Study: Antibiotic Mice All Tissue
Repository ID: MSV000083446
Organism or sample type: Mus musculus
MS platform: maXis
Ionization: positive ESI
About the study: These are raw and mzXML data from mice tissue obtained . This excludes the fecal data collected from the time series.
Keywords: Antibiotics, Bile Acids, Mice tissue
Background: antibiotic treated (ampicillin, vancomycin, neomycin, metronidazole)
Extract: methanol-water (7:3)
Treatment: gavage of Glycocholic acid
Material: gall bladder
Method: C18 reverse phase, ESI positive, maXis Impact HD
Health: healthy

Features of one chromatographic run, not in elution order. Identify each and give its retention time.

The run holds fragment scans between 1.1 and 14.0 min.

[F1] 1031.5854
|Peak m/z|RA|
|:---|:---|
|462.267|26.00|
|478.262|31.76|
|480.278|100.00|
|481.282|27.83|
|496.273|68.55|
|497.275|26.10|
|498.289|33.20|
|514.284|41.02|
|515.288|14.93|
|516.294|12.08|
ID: Composition C52H91N2O14S2+; not identified further. Class: Steroids and steroid derivatives. RT 4.3 min.

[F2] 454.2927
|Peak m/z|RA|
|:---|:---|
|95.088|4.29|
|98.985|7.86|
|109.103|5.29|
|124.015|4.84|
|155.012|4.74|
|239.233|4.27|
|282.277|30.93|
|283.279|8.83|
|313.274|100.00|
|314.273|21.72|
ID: Level 3: LPE 16:0 | C21H44NO7P | [M+H]+. The spectrum gives chain length, not branching or attachment site. RT 6.6 min.
Fragment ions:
- 98.985 H4O4P+
- 124.015 C2H7NO3P+
- 282.277 C18H36NO+
- 313.274 C19H37O3+

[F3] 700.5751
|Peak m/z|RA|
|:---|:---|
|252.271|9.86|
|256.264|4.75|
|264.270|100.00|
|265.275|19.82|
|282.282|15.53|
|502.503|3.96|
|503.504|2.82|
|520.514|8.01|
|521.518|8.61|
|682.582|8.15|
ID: Level 3: HexCer 18:1;O2/16:0 | C40H77NO8 | [M+H]+. Double-bond positions are not determined. RT 10.6 min.
Fragment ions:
- 256.264 C16H34NO+
- 264.270 C18H34N+

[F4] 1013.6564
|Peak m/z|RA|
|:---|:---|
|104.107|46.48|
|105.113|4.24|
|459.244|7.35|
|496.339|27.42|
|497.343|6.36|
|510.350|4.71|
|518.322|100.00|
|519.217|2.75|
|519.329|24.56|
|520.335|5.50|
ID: Composition C48H100N2NaO14P2+; not identified further. Class: Glycerophospholipids. RT 6.7 min.
Fragment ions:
- 104.107 C5H14NO+

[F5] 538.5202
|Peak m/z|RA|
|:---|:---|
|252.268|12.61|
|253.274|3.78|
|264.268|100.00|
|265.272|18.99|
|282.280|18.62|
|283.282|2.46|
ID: Head-group and chain ions give ceramide: Cer 18:1;O2/16:0, C34H67NO3, [M+H]+. Double-bond positions are not determined. RT 12.1 min.
Fragment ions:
- 252.268 C17H34N+
- 264.268 C18H34N+
- 282.280 C18H36NO+

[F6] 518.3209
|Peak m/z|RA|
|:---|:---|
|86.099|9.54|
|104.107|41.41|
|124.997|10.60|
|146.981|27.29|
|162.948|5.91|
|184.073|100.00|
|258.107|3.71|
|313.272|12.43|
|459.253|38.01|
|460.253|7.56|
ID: Composition C24H50NNaO7P+; not identified further. Class: Glycerophospholipids. RT 6.7 min.
Fragment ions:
- 104.107 C5H14NO+
- 146.981 C2H5NaO4P+
- 313.272 C19H37O3+

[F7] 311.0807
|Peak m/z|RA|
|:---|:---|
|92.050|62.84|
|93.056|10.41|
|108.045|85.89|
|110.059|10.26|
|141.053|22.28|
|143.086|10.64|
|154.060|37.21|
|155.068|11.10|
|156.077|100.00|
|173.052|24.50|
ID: Level 3: C12H14N4O4S | [M+H]+ | Sulfadimethoxine or isomer | COc1cc(NS(=O)(=O)c2ccc(N)cc2)nc(OC)n1 Ambiguous: Sulfadoxine (COc1ncnc(NS(=O)(=O)c2ccc(N)cc2)c1OC) fits too. RT 4.3 min.
Fragment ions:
- 92.050 C6H6N+
- 108.045 C6H6NO+
- 154.060 C6H8N3O2+
- 156.077 C6H10N3O2+

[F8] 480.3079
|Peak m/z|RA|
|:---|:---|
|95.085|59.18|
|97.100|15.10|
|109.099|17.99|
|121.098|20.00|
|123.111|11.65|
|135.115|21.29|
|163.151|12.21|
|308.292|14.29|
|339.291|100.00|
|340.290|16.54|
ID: lysophosphatidylethanolamine; LPE 18:1; C23H46NO7P; [M+H]+. The chain is known only by its carbons and double bonds. RT 6.6 min.
Fragment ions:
- 95.085 C7H11+
- 97.100 C7H13+
- 308.292 C20H38NO+
- 339.291 C21H39O3+

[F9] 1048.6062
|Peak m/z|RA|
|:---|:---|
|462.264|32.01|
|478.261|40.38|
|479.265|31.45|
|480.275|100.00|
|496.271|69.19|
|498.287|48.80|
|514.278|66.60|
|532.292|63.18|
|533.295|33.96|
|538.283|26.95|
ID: Composition C52H94N3O14S2+; not identified further. Another ion of the same compound would help confirm this. RT 4.3 min.
